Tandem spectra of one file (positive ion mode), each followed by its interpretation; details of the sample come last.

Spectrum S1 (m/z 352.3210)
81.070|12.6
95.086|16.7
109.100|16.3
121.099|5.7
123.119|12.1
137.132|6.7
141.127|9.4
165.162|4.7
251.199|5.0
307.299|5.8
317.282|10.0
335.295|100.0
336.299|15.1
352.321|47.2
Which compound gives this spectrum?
The ion is C22H42NO2+. RT 580 s.
Fragment ions: 352.321 C22H42NO2+ precursor | 335.295 C22H39O2+ | 317.282 C22H37O+ | 307.299 C21H39O+ | 251.199 C16H27O2+ | 165.162 C12H21+ | 141.127 C9H17O+ | 137.132 C10H17+ | 109.100 C8H13+ | 95.086 C7H11+ | 81.070 C6H9+

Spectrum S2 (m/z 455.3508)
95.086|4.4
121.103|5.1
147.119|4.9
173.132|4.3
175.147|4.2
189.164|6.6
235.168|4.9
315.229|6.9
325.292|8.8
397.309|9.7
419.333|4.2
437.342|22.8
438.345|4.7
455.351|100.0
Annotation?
The ion is C30H47O3+. RT 578 s.
Fragment ions: 455.351 C30H47O3+ precursor | 437.342 C30H45O2+ | 419.333 C30H43O+ | 397.309 C27H41O2+ | 325.292 C24H37+ | 315.229 C21H31O2+ | 235.168 C15H23O2+ | 189.164 C14H21+ | 175.147 C13H19+ | 173.132 C13H17+ | 95.086 C7H11+

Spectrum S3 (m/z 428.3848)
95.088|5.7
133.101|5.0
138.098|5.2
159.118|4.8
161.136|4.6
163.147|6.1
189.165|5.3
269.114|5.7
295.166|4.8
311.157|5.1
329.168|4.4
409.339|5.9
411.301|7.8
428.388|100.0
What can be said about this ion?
Not annotated. RT 560 s.

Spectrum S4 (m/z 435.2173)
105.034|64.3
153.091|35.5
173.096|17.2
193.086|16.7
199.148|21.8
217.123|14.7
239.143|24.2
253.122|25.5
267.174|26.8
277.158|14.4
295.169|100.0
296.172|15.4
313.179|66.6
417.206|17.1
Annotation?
The ion is C27H31O5+. RT 584 s.
Fragment ions: 417.206 C27H29O4+ | 313.179 C20H25O3+ | 295.169 C20H23O2+ | 277.158 C20H21O+ | 267.174 C19H23O+ | 253.122 C17H17O2+ | 239.143 C17H19O+ | 217.123 C14H17O2+ | 199.148 C15H19+ | 193.086 C11H13O3+ | 173.096 C12H13O+ | 153.091 C9H13O2+ | 105.034 C7H5O+

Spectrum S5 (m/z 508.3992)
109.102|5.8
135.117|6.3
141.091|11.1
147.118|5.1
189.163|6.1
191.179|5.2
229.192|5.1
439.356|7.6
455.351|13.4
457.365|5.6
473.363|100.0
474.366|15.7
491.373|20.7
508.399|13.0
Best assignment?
Ion C30H54NO5+, likely [M+NH4]+ of C30H50O5; structure open. RT 573 s.
Fragment ions: 508.399 C30H54NO5+ precursor | 491.373 C30H51O5+ | 473.363 C30H49O4+ | 455.351 C30H47O3+ | 229.192 C17H25+ | 191.179 C14H23+ | 189.163 C14H21+ | 147.118 C11H15+ | 141.091 C8H13O2+ | 135.117 C10H15+ | 109.102 C8H13+

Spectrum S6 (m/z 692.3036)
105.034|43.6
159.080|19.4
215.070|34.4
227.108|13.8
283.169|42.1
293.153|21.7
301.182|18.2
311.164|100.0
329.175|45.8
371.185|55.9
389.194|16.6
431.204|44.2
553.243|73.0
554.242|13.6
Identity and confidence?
Ion C38H46NO11+, likely [M+NH4]+ of C38H42O11; structure open. Class: Prenol lipids. RT 553 s.
Fragment ions: 554.242 C30H36NO9+ | 553.243 C31H37O9+ | 431.204 C24H31O7+ | 371.185 C22H27O5+ | 329.175 C20H25O4+ | 311.164 C20H23O3+ | 293.153 C20H21O2+ | 283.169 C19H23O2+ | 227.108 C15H15O2+ | 215.070 C13H11O3+ | 159.080 C11H11O+ | 105.034 C7H5O+

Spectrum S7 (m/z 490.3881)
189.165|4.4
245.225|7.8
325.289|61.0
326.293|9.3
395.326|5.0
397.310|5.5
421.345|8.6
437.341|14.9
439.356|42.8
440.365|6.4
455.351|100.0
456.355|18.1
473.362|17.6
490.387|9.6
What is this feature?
The ion is C30H52NO4+. RT 587 s.
Fragment ions: 490.387 C30H52NO4+ precursor | 473.362 C30H49O4+ | 455.351 C30H47O3+ | 437.341 C30H45O2+ | 397.310 C27H41O2+ | 395.326 C28H43O+ | 325.289 C24H37+ | 245.225 C18H29+ | 189.165 C14H21+

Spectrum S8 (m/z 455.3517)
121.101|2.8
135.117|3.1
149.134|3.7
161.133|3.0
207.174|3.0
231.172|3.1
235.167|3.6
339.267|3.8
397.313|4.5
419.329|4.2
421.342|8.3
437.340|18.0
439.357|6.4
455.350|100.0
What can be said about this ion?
The ion is C30H47O3+. RT 547 s.
Fragment ions: 455.350 C30H47O3+ precursor | 437.340 C30H45O2+ | 419.329 C30H43O+ | 397.313 C27H41O2+ | 339.267 C24H35O+ | 235.167 C15H23O2+ | 231.172 C16H23O+ | 207.174 C14H23O+ | 161.133 C12H17+ | 135.117 C10H15+

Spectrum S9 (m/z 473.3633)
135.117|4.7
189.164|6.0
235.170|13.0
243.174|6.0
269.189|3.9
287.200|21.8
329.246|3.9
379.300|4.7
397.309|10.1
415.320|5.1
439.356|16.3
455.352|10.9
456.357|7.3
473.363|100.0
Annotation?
The ion is C30H49O4+. RT 547 s.
Fragment ions: 473.363 C30H49O4+ precursor | 455.352 C30H47O3+ | 415.320 C27H43O3+ | 397.309 C27H41O2+ | 379.300 C27H39O+ | 329.246 C22H33O2+ | 287.200 C19H27O2+ | 269.189 C19H25O+ | 243.174 C17H23O+ | 235.170 C15H23O2+ | 189.164 C14H21+ | 135.117 C10H15+

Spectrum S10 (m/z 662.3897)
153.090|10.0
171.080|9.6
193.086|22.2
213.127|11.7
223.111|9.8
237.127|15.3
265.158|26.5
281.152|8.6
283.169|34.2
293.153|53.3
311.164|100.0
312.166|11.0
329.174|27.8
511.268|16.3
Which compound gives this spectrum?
Ion C36H56NO10+, likely [M+NH4]+ of C36H52O10; structure open. Class: Prenol lipids. RT 555 s.
Ranked candidates for C36H52O10 [M+NH4]+: CCCCCCCC(O)C(O)C=CC=CC(=O)OC1C(C)C2(O)C(C=C(CO)CC3(O)C(=O)C(C)=CC32)C2C(C)(C)C12OC(C)=O, p=16% | other, p=84%
Fragment ions: 329.174 C20H25O4+ | 311.164 C20H23O3+ | 293.153 C20H21O2+ | 283.169 C19H23O2+ | 281.152 C19H21O2+ | 265.158 C19H21O+ | 237.127 C17H17O+ | 223.111 C16H15O+ | 213.127 C15H17O+ | 193.086 C11H13O3+ | 171.080 C12H11O+ | 153.090 C9H13O2+

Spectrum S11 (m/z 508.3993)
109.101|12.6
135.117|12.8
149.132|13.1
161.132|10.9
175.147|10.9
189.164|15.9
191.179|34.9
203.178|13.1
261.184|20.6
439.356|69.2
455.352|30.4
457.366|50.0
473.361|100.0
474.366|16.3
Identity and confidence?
Ion C30H54NO5+, likely [M+NH4]+ of C30H50O5; structure open. RT 558 s.
Fragment ions: 473.361 C30H49O4+ | 455.352 C30H47O3+ | 261.184 C17H25O2+ | 203.178 C15H23+ | 191.179 C14H23+ | 189.164 C14H21+ | 175.147 C13H19+ | 161.132 C12H17+ | 149.132 C11H17+ | 135.117 C10H15+ | 109.101 C8H13+

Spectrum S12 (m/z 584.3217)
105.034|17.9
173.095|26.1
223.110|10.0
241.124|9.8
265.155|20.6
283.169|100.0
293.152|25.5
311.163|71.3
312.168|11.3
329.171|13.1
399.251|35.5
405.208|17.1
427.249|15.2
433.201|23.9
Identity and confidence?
Ion C33H46NO8+, likely [M+NH4]+ of C33H42O8; structure open. RT 552 s.
Fragment ions: 427.249 C26H35O5+ | 405.208 C26H29O4+ | 399.251 C25H35O4+ | 329.171 C20H25O4+ | 311.163 C20H23O3+ | 293.152 C20H21O2+ | 283.169 C19H23O2+ | 241.124 C16H17O2+ | 223.110 C16H15O+ | 173.095 C12H13O+ | 105.034 C7H5O+

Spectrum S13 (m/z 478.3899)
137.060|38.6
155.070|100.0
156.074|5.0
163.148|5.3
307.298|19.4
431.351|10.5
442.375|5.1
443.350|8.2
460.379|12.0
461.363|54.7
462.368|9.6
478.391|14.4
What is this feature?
The ion is C29H52NO4+. RT 583 s.
Fragment ions: 478.391 C29H52NO4+ precursor | 461.363 C29H49O4+ | 460.379 C29H50NO3+ | 443.350 C29H47O3+ | 431.351 C28H47O3+ | 307.298 C21H39O+ | 163.148 C12H19+ | 155.070 C8H11O3+ | 137.060 C8H9O2+

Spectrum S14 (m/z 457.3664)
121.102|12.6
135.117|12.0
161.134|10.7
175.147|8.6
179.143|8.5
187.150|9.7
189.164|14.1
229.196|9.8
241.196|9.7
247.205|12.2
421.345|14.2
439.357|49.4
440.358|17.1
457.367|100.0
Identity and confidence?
The ion is C30H49O3+. RT 573 s.
Fragment ions: 457.367 C30H49O3+ precursor | 439.357 C30H47O2+ | 421.345 C30H45O+ | 247.205 C17H27O+ | 241.196 C18H25+ | 229.196 C17H25+ | 189.164 C14H21+ | 187.150 C14H19+ | 179.143 C12H19O+ | 175.147 C13H19+ | 135.117 C10H15+

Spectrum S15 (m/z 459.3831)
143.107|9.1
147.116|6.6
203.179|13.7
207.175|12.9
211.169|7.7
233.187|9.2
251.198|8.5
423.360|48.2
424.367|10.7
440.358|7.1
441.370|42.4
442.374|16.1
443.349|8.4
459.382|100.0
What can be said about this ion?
Ion C30H51O3+, likely [M+H]+ of C30H50O3; structure open. RT 549 s.
Fragment ions: 459.382 C30H51O3+ precursor | 443.349 C29H47O3+ | 441.370 C30H49O2+ | 423.360 C30H47O+ | 251.198 C16H27O2+ | 233.187 C16H25O+ | 211.169 C13H23O2+ | 207.175 C14H23O+ | 203.179 C15H23+ | 147.116 C11H15+ | 143.107 C8H15O2+

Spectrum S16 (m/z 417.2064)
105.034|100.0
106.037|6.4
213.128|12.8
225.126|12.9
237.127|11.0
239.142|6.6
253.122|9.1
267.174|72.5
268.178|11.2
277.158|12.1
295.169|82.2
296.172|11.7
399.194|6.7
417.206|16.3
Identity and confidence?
The ion is C27H29O4+. RT 578 s.
Fragment ions: 417.206 C27H29O4+ precursor | 399.194 C27H27O3+ | 295.169 C20H23O2+ | 277.158 C20H21O+ | 267.174 C19H23O+ | 253.122 C17H17O2+ | 239.142 C17H19O+ | 237.127 C17H17O+ | 225.126 C16H17O+ | 213.128 C15H17O+ | 105.034 C7H5O+

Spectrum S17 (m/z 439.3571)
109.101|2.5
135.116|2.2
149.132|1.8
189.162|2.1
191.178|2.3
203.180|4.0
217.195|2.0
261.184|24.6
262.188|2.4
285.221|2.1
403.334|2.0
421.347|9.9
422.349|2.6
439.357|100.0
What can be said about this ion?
The ion is C30H47O2+. RT 553 s.
Fragment ions: 439.357 C30H47O2+ precursor | 421.347 C30H45O+ | 403.334 C30H43+ | 285.221 C20H29O+ | 261.184 C17H25O2+ | 217.195 C16H25+ | 203.180 C15H23+ | 191.178 C14H23+ | 189.162 C14H21+ | 149.132 C11H17+ | 135.116 C10H15+ | 109.101 C8H13+

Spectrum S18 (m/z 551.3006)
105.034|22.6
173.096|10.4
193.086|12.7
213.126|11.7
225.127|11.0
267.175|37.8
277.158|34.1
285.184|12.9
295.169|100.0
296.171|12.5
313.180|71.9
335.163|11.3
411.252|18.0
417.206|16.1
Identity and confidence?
Ion C33H43O7+, likely [M+H]+ of C33H42O7; structure open. Class: Prenol lipids. RT 580 s.
Fragment ions: 417.206 C27H29O4+ | 411.252 C26H35O4+ | 335.163 C22H23O3+ | 313.180 C20H25O3+ | 295.169 C20H23O2+ | 285.184 C19H25O2+ | 277.158 C20H21O+ | 267.175 C19H23O+ | 225.127 C16H17O+ | 213.126 C15H17O+ | 193.086 C11H13O3+ | 173.096 C12H13O+ | 105.034 C7H5O+

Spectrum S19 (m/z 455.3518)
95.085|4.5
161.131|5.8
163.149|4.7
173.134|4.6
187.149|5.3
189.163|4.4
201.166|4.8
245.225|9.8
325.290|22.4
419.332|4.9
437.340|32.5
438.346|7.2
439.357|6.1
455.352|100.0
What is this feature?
The ion is C30H47O3+. RT 597 s.
Fragment ions: 455.352 C30H47O3+ precursor | 437.340 C30H45O2+ | 419.332 C30H43O+ | 325.290 C24H37+ | 245.225 C18H29+ | 201.166 C15H21+ | 189.163 C14H21+ | 187.149 C14H19+ | 163.149 C12H19+ | 161.131 C12H17+ | 95.085 C7H11+

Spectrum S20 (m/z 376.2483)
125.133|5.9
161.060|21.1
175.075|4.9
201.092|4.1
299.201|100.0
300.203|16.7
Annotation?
Ion C22H34NO4+, likely [M+NH4]+ of C22H30O4; structure open. RT 596 s.
Ranked candidates for C22H30O4 [M+NH4]+: CC(=O)OC1CC2C(C)C3=CC(=O)OC3=CC2C2(C)CCCC(C)(C)C12, p=12% | other, p=88%
Fragment ions: 299.201 C20H27O2+ | 201.092 C13H13O2+ | 175.075 C11H11O2+ | 161.060 C10H9O2+ | 125.133 C9H17+

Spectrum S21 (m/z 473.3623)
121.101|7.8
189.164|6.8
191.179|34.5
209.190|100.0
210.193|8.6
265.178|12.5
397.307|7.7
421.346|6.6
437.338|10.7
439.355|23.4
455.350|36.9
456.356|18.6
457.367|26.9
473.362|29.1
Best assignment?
The ion is C30H49O4+. RT 577 s.
Fragment ions: 473.362 C30H49O4+ precursor | 455.350 C30H47O3+ | 437.338 C30H45O2+ | 397.307 C27H41O2+ | 265.178 C16H25O3+ | 209.190 C14H25O+ | 191.179 C14H23+ | 189.164 C14H21+

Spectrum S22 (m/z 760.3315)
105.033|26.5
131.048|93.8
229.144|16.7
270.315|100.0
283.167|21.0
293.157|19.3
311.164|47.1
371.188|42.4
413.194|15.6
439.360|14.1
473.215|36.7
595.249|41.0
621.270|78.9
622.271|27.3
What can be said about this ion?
Not annotated. RT 554 s.

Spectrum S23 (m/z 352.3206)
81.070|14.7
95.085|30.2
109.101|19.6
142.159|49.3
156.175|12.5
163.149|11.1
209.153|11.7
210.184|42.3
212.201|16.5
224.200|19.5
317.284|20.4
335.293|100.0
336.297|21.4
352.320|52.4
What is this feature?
The ion is C22H42NO2+. RT 563 s.
Fragment ions: 352.320 C22H42NO2+ precursor | 335.293 C22H39O2+ | 317.284 C22H37O+ | 224.200 C14H26NO+ | 212.201 C13H26NO+ | 210.184 C13H24NO+ | 209.153 C13H21O2+ | 163.149 C12H19+ | 156.175 C10H22N+ | 142.159 C9H20N+ | 109.101 C8H13+ | 95.085 C7H11+ | 81.070 C6H9+

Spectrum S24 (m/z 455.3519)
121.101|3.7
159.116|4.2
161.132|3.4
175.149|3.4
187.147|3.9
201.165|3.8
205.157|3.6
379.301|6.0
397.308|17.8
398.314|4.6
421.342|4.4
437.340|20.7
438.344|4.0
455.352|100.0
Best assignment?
The ion is C30H47O3+. RT 564 s.
Fragment ions: 455.352 C30H47O3+ precursor | 437.340 C30H45O2+ | 397.308 C27H41O2+ | 379.301 C27H39O+ | 205.157 C14H21O+ | 201.165 C15H21+ | 187.147 C14H19+ | 175.149 C13H19+ | 161.132 C12H17+ | 159.116 C12H15+

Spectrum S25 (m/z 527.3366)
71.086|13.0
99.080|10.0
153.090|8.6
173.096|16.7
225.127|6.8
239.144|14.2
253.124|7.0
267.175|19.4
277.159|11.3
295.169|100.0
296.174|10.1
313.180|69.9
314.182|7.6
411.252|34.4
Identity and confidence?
The ion is C32H47O6+. Class: Prenol lipids. RT 593 s.
Fragment ions: 411.252 C26H35O4+ | 313.180 C20H25O3+ | 295.169 C20H23O2+ | 277.159 C20H21O+ | 267.175 C19H23O+ | 253.124 C17H17O2+ | 239.144 C17H19O+ | 225.127 C16H17O+ | 173.096 C12H13O+ | 153.090 C9H13O2+ | 99.080 C6H11O+ | 71.086 C5H11+

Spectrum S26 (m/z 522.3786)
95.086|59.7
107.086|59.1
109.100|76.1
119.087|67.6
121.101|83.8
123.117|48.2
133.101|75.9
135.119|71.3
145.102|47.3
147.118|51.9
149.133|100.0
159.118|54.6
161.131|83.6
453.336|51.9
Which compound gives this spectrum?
Ion formula probably C30H52NO6+. RT 567 s.
Fragment ions: 161.131 C12H17+ | 159.118 C12H15+ | 149.133 C11H17+ | 147.118 C11H15+ | 145.102 C11H13+ | 123.117 C9H15+ | 109.100 C8H13+ | 107.086 C8H11+ | 95.086 C7H11+

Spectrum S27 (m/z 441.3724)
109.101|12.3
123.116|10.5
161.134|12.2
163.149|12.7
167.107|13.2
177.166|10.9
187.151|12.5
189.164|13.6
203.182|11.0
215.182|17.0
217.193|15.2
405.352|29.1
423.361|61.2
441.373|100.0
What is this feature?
The ion is C30H49O2+. Class: Prenol lipids. RT 583 s.
Fragment ions: 441.373 C30H49O2+ precursor | 423.361 C30H47O+ | 405.352 C30H45+ | 217.193 C16H25+ | 189.164 C14H21+ | 167.107 C10H15O2+ | 163.149 C12H19+ | 123.116 C9H15+ | 109.101 C8H13+

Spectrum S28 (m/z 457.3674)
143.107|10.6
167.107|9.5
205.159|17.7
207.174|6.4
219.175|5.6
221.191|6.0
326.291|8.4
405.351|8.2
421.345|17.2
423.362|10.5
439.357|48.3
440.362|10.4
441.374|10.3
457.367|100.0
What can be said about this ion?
The ion is C30H49O3+. RT 588 s.
Fragment ions: 457.367 C30H49O3+ precursor | 439.357 C30H47O2+ | 421.345 C30H45O+ | 221.191 C15H25O+ | 219.175 C15H23O+ | 207.174 C14H23O+ | 205.159 C14H21O+ | 167.107 C10H15O2+ | 143.107 C8H15O2+

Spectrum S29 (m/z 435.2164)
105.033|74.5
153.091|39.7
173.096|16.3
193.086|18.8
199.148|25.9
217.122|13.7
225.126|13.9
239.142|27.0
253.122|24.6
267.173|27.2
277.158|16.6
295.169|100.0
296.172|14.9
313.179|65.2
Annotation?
The ion is C27H31O5+. RT 577 s.
Fragment ions: 313.179 C20H25O3+ | 295.169 C20H23O2+ | 277.158 C20H21O+ | 267.173 C19H23O+ | 253.122 C17H17O2+ | 239.142 C17H19O+ | 225.126 C16H17O+ | 217.122 C14H17O2+ | 199.148 C15H19+ | 193.086 C11H13O3+ | 173.096 C12H13O+ | 153.091 C9H13O2+ | 105.033 C7H5O+

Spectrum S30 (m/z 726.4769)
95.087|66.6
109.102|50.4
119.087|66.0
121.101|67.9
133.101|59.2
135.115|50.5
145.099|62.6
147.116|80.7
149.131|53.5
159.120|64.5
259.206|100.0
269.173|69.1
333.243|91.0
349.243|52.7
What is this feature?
The ion is C39H68NO11+. RT 589 s.
Fragment ions: 333.243 C21H33O3+ | 269.173 C15H25O4+ | 259.206 C18H27O+ | 149.131 C11H17+ | 147.116 C11H15+ | 109.102 C8H13+ | 95.087 C7H11+

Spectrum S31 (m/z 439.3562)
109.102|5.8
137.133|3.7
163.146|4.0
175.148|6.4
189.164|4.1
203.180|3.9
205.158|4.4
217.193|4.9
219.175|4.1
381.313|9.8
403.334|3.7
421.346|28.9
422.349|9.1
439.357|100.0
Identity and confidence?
The ion is C30H47O2+. RT 546 s.
Fragment ions: 439.357 C30H47O2+ precursor | 421.346 C30H45O+ | 403.334 C30H43+ | 381.313 C27H41O+ | 219.175 C15H23O+ | 217.193 C16H25+ | 205.158 C14H21O+ | 203.180 C15H23+ | 189.164 C14H21+ | 175.148 C13H19+ | 163.146 C12H19+ | 137.133 C10H17+ | 109.102 C8H13+

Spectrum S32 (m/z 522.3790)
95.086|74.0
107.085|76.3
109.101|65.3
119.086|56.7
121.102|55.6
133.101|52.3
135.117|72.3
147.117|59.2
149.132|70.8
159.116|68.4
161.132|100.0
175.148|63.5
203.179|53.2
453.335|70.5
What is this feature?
Ion C30H52NO6+, likely [M+NH4]+ of C30H48O6; structure open. RT 577 s.
Fragment ions: 203.179 C15H23+ | 175.148 C13H19+ | 161.132 C12H17+ | 159.116 C12H15+ | 149.132 C11H17+ | 147.117 C11H15+ | 135.117 C10H15+ | 119.086 C9H11+ | 109.101 C8H13+ | 107.085 C8H11+ | 95.086 C7H11+

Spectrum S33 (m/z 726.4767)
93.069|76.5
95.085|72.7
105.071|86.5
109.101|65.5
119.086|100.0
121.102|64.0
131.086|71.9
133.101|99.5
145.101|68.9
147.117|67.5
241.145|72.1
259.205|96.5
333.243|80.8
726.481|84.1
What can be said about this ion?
The ion is C39H68NO11+. RT 550 s.
Fragment ions: 726.481 C39H68NO11+ precursor | 333.243 C21H33O3+ | 259.205 C18H27O+ | 241.145 C13H21O4+ | 147.117 C11H15+ | 145.101 C11H13+ | 131.086 C10H11+ | 119.086 C9H11+ | 109.101 C8H13+ | 105.071 C8H9+ | 95.085 C7H11+ | 93.069 C7H9+

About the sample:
Sample origin: Euphorbia cyparissias
Acquired on: Maxis II q-TOF
Preparation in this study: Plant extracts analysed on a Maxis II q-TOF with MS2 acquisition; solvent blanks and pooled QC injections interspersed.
Dataset: Various plant parts
